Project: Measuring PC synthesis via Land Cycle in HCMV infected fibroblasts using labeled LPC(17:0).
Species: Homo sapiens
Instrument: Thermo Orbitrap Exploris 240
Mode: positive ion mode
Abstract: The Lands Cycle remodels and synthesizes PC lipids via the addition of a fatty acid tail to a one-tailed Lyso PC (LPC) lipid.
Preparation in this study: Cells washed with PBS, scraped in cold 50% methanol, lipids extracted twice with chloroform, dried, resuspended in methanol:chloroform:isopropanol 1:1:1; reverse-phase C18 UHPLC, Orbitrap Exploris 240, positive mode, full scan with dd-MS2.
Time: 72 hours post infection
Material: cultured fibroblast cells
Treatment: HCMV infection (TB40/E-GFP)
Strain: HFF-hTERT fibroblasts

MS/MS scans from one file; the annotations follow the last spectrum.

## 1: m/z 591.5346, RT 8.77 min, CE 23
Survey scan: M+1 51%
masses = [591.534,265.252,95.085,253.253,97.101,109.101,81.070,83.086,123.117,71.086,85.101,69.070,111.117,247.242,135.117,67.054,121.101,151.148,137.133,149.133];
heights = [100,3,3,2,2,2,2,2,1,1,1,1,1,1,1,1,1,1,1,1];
assignment = ["precursor","C18H33O+","C7H11+","C17H33O+","C7H13+","C8H13+","C6H9+","C6H11+","C9H15+","C5H11+","C6H13+","C5H9+","C8H15+","C18H31+","C10H15+","C5H7+","C9H13+","C11H19+","C10H17+","C11H17+"]
## 2: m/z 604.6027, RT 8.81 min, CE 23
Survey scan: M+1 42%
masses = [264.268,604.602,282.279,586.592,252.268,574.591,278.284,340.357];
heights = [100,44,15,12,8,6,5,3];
assignment = ["C18H34N+","precursor","C18H36NO+","C40H76NO+ (loss of H2O)","C17H34N+","C39H76NO+ (loss of CH2O)","C19H36N+",""]
## 3: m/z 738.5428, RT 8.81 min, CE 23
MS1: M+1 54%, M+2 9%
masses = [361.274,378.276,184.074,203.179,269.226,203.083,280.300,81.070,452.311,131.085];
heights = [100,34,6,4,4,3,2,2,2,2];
assignment = ["C23H37O3+","C19H41NO4P+","C5H15NO4P+","C15H23+","","","","","",""]
## 4: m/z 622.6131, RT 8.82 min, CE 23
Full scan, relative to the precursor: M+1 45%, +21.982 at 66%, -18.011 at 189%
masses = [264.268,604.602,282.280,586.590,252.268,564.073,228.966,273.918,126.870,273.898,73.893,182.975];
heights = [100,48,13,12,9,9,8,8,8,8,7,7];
assignment = ["C18H34N+","C40H78NO2+ (loss of H2O)","C18H36NO+","C40H76NO+ (loss of 2 H2O)","C17H34N+","","","","","","",""]
## 5: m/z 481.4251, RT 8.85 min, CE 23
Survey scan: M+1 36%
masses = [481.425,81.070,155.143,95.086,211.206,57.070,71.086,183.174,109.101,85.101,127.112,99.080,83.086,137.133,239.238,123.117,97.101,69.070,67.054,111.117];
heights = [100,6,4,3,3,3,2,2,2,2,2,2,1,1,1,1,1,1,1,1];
assignment = ["precursor","C6H9+","C10H19O+","C7H11+","C14H27O+","C4H9+","C5H11+","C12H23O+","C8H13+","C6H13+","C8H15O+","C6H11O+","C6H11+","C10H17+","C16H31O+","C9H15+","C7H13+","C5H9+","C5H7+","C8H15+"]
## 6: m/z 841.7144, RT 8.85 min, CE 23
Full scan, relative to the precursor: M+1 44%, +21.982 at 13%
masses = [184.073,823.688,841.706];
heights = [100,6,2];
assignment = ["C5H15NO4P+","","precursor"]
## 7: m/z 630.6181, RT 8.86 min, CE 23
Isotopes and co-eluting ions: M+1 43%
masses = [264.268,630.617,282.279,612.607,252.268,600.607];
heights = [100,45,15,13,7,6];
assignment = ["C18H34N+","precursor","C18H36NO+","C42H78NO+ (loss of H2O)","C17H34N+","C41H78NO+ (loss of CH2O)"]
## 8: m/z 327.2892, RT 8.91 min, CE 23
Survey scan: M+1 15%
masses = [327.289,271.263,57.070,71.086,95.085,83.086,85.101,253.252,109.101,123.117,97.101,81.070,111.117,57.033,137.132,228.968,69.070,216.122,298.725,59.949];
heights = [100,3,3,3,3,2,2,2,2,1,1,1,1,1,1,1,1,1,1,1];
assignment = ["precursor","C17H35O2+ (loss of C3H4O)","C4H9+","C5H11+","C7H11+","C6H11+","C6H13+","C17H33O+ (loss of C3H6O2)","C8H13+","C9H15+","C7H13+","C6H9+","C8H15+","C3H5O+","C10H17+ (loss of C10H22O3)","","C5H9+","","",""]
## 9: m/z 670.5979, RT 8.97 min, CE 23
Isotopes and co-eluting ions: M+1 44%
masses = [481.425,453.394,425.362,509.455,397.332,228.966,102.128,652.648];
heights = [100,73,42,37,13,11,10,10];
assignment = ["C30H57O4+ (loss of C10H23NO2)","C28H53O4+","C26H49O4+","C32H61O4+ (loss of C8H19NO2)","C24H45O4+","","",""]
## 10: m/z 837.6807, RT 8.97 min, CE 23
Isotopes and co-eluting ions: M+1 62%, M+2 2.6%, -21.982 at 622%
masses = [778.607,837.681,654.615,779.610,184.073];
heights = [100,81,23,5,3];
assignment = ["C44H86NNaO6P+ (loss of C3H9N)","precursor","C42H81NNaO2+ (loss of C5H14NO4P)","",""]
## 11: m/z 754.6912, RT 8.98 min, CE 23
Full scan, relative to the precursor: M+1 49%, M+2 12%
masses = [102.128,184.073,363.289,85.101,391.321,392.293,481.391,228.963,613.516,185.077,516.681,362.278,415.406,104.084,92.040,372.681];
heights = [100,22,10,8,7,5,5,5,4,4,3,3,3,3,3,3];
assignment = ["","C9H12O4+•","C23H39O3+","C6H13+","C25H43O3+","","","","","","","","","","",""]
## 12: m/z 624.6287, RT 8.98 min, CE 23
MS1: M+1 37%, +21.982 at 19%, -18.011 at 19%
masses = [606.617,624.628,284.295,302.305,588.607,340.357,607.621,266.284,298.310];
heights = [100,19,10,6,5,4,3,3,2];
assignment = ["C40H80NO2+ (loss of H2O)","precursor","C18H38NO+","C18H40NO2+","C40H78NO+ (loss of 2 H2O)","C22H46NO+","","C18H36N+",""]
## 13: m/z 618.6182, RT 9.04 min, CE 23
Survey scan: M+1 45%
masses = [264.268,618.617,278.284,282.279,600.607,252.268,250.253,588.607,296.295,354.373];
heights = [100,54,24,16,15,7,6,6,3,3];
assignment = ["C18H34N+","precursor","C19H36N+","C18H36NO+","C41H78NO+ (loss of H2O)","C17H34N+","C17H32N+","C40H78NO+ (loss of CH2O)","",""]
## 14: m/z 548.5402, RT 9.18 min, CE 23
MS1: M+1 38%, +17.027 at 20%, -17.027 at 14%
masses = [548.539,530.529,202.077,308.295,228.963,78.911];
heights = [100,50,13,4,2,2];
assignment = ["precursor","C36H68NO+ (loss of H2O)","","C20H38NO+","",""]
## 15: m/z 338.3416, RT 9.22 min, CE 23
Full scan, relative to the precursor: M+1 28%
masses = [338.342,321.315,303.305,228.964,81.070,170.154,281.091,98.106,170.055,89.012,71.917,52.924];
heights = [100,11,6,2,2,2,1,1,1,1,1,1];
assignment = ["precursor","C22H41O+ (loss of NH3)","C22H39+ (loss of H2O + NH3)","","C6H9+","C10H20NO+ (loss of C12H24)","","","","","",""]
## 16: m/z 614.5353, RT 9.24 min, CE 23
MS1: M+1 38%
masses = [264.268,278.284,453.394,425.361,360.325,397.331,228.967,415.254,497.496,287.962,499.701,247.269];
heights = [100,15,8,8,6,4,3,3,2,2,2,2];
assignment = ["C18H34N+","C19H36N+","C28H53O4+ (loss of C8H19NO2)","C26H49O4+ (loss of C10H23NO2)","","","","","","","",""]
## 17: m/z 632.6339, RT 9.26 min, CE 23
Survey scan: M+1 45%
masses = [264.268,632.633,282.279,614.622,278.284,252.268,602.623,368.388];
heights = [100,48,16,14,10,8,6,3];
assignment = ["C18H34N+","precursor","C18H36NO+","C42H80NO+ (loss of H2O)","C19H36N+","C17H34N+","C41H80NO+ (loss of CH2O)",""]
## 18: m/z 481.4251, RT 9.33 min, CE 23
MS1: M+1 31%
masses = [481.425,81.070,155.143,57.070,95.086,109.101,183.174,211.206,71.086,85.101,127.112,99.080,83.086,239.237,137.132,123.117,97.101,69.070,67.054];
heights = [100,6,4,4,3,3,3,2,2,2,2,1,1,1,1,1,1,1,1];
assignment = ["precursor","C6H9+","C10H19O+","C4H9+","C7H11+","C8H13+","C12H23O+","C14H27O+","C5H11+","C6H13+","C8H15O+","C6H11O+","C6H11+","C16H31O+","C10H17+","C9H15+","C7H13+","C5H9+","C5H7+"]
## 19: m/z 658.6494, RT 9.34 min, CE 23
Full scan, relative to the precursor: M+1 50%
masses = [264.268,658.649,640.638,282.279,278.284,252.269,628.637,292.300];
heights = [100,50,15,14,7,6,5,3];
assignment = ["C18H34N+","precursor","C44H82NO+ (loss of H2O)","C18H36NO+","C19H36N+","C17H34N+","C43H82NO+ (loss of CH2O)",""]
## 20: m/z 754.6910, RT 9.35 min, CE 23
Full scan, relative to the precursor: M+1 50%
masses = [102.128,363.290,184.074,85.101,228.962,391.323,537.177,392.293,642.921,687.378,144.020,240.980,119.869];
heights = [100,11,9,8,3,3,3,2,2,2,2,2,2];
assignment = ["","C23H39O3+","","C6H13+","","","","","","","","",""]
## 21: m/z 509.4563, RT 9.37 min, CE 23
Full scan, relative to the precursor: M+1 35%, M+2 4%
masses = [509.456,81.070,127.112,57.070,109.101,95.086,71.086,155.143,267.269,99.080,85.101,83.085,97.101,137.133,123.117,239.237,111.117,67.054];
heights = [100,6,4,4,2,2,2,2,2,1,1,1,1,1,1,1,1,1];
assignment = ["precursor","C6H9+","C8H15O+","C4H9+","C8H13+","C7H11+","C5H11+","C10H19O+","C18H35O+","C6H11O+","C6H13+","C6H11+","C7H13+","C10H17+","C9H15+","C16H31O+","C8H15+","C5H7+"]
## 22: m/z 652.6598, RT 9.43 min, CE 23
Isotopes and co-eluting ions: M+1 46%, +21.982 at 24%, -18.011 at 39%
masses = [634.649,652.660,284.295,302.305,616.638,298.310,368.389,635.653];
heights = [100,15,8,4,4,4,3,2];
assignment = ["C42H84NO2+ (loss of H2O)","precursor","C18H38NO+","C18H40NO2+","C42H82NO+ (loss of 2 H2O)","","C24H50NO+",""]
## 23: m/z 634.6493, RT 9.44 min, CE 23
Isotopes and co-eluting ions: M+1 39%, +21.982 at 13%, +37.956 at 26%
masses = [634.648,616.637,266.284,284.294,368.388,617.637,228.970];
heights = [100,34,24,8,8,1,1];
assignment = ["precursor","C42H82NO+ (loss of H2O)","C18H36N+","C18H38NO+","C24H50NO+","",""]
## 24: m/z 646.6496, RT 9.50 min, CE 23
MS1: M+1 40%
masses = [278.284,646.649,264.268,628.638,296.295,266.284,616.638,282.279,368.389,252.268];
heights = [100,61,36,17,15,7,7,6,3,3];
assignment = ["C19H36N+","precursor","C18H34N+","C43H82NO+ (loss of H2O)","C19H38NO+","C18H36N+","C42H82NO+ (loss of CH2O)","C18H36NO+","",""]
## 25: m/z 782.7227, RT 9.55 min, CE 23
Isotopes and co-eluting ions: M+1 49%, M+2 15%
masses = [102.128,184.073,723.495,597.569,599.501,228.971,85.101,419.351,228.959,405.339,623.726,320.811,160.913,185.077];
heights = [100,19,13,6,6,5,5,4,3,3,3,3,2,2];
assignment = ["","C9H12O4+•","","","","","C6H13+","C27H47O3+","","","","","",""]

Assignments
1 (591.5346): The ion is C38H71O4+. Class: Glycerolipids.
2 (604.6027): The ion is C40H78NO2+. Class: Sphingolipids.
3 (738.5428): The ion is C42H77NO7P+.
4 (622.6131): Level 3: Cer 18:1;O2/22:0 | C40H79NO3 | [M+H]+.
5 (481.4251): Ion formula probably C30H57O4+.
6 (841.7144): Lipid SM 44:2;O2 (C49H97N2O6P, [M+H]+); chains and positions are not fixed.
7 (630.6181): The ion is C42H80NO2+. Class: Sphingolipids.
8 (327.2892): The ion is C20H39O3+. Class: Glycerolipids.
9 (670.5979): The ion is C40H80NO6+. Class: Glycerolipids.
10 (837.6807): C47H95N2NaO6P+; most likely C47H95N2O6P as [M+Na]+. No structure assigned. Class: Sphingolipids.
11 (754.6912): The ion is C46H92NO6+.
12 (624.6287): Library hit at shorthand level: Cer 40:0;O2 | C40H81NO3 | [M+H]+. Belongs to ceramide.
13 (618.6182): The ion is C41H80NO2+. Class: Sphingolipids.
14 (548.5402): The ion is C36H70NO2+.
15 (338.3416): The ion is C22H44NO+. May be an in-source fragment.
16 (614.5353): The ion is C36H72NO6+.
17 (632.6339): The ion is C42H82NO2+. Class: Sphingolipids.
18 (481.4251): The ion is C30H57O4+. May be an in-source fragment.
19 (658.6494): ceramide; Cer 18:1;O2/26:1; C44H85NO3; [M+H-H2O]+.
20 (754.6910): The ion is C46H92NO6+.
21 (509.4563): The ion is C32H61O4+. Class: Glycerolipids.
22 (652.6598): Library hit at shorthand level: Cer 42:0;O2 | C42H85NO3 | [M+H]+. Belongs to ceramide.
23 (634.6493): The ion is C42H84NO2+.
24 (646.6496): [M+H-H2O]+ of Cer 43:1;O2, C43H85NO3 (rule-based lipid annotation).
25 (782.7227): The ion is C48H96NO6+.
